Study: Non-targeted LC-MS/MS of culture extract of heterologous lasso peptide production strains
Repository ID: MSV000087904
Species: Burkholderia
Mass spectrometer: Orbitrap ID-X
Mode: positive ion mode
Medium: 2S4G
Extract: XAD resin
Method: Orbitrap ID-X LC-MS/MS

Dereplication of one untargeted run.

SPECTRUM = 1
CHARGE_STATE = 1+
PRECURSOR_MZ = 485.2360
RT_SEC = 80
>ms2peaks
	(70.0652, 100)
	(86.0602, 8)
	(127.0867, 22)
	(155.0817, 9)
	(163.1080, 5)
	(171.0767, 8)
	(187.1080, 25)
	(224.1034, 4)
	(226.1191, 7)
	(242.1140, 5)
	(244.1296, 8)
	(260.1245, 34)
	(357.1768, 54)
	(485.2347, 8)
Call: Peaks explained: 357.1768 C15H25N4O6+, 70.0652 C4H8N+. Likely formula C20H32N6O8 ([M+H]+, ion C20H33N6O8+). (p = 0.95)

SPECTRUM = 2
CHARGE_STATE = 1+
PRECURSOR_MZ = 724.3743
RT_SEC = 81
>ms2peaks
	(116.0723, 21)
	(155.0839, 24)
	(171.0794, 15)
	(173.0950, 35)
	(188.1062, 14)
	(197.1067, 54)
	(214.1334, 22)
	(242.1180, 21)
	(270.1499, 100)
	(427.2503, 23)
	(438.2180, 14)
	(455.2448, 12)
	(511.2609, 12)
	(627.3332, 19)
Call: Unassigned.

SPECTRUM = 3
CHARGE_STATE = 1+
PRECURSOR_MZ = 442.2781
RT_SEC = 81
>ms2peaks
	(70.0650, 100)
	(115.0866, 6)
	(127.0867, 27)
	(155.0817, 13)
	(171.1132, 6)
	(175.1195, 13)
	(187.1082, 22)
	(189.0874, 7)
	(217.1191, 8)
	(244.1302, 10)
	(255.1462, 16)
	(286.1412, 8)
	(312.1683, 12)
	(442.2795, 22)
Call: Fragment formulas: 255.1462 C11H19N4O3+, 244.1302 C10H18N3O4+, 189.0874 C7H13N2O4+, 187.1082 C8H15N2O3+, 175.1195 C6H15N4O2+, 70.0650 C4H8N+. Likely formula C19H35N7O5 ([M+H]+, ion C19H36N7O5+). Likely class: Polypeptides. (p = 0.99)

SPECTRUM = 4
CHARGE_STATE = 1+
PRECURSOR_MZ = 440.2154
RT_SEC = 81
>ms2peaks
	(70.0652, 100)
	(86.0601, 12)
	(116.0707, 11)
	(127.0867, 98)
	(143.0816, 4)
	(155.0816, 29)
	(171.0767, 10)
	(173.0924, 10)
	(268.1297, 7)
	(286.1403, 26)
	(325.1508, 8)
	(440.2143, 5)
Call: Main product ions: 286.1403 C12H20N3O5+, 70.0652 C4H8N+. Likely formula C19H29N5O7 ([M+H]+, ion C19H30N5O7+). (p = 1.00).
Ranked candidates for C19H29N5O7 [M+H]+: NCC(=O)N1CCCC1C(=O)N1CC(O)CC1C(=O)NCC(=O)N1CCCC1C(=O)O 0.48; none of these 0.52

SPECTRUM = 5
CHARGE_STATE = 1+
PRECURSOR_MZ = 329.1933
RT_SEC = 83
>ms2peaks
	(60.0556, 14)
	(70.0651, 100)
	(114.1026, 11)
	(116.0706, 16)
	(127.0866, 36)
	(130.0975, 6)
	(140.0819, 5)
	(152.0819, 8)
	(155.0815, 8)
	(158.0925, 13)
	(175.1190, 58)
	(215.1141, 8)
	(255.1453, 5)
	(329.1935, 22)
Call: Main product ions: 175.1190 C6H15N4O2+, 70.0651 C4H8N+. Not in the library, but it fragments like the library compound (CCC(C)C(N)C(=O)N1CCCC1C(=O)NC(CCCN=C(N)N)C(=O)O) offset by -56.0626 = -C4H8. So [M+H]+ of C13H24N6O4. The scaffold is a hypothesis.

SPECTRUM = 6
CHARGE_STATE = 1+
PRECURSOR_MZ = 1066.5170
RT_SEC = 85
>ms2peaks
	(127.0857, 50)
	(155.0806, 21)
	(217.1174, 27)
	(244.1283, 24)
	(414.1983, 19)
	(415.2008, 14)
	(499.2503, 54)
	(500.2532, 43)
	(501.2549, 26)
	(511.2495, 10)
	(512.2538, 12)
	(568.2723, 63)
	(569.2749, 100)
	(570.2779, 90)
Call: No confident match or formula.

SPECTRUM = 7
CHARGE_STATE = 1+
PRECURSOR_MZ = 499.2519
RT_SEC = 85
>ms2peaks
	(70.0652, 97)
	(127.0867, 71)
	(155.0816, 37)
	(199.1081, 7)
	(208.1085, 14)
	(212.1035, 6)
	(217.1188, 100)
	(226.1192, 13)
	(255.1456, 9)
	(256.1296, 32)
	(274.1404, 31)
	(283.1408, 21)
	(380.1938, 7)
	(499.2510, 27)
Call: Fragment formulas: 256.1296 C11H18N3O4+, 70.0652 C4H8N+. Likely formula C21H34N6O8 ([M+H]+, ion C21H35N6O8+). (p = 0.99).
Ranked candidates for C21H34N6O8 [M+H]+: CC(NC(=O)C1CCCN1C(=O)CN)C(=O)NCC(=O)N1CCCC1C(=O)NC(C(=O)O)C(C)O (in silico) 0.11; none of these 0.89

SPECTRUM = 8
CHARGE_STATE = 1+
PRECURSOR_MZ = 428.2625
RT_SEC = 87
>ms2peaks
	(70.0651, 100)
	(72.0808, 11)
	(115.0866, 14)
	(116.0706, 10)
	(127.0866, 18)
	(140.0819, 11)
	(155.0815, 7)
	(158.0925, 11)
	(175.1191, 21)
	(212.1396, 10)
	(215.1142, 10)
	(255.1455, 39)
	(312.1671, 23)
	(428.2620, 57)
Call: Fragments: 312.1671 C13H22N5O4+, 255.1455 C11H19N4O3+, 70.0651 C4H8N+. Likely formula C18H33N7O5 ([M+H]+, ion C18H34N7O5+). (p = 0.96)
